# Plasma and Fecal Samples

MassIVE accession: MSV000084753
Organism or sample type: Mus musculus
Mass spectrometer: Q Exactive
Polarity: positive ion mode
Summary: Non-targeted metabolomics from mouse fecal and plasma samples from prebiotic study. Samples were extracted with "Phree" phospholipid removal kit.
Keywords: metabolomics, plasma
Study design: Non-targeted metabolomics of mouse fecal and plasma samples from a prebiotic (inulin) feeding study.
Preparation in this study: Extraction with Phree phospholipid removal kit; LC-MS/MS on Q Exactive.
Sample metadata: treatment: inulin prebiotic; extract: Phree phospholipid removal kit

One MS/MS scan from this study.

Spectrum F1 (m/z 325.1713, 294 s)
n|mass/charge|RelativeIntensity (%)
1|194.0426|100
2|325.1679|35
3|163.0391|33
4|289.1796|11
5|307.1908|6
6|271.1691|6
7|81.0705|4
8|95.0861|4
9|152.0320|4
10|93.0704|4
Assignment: No annotation.
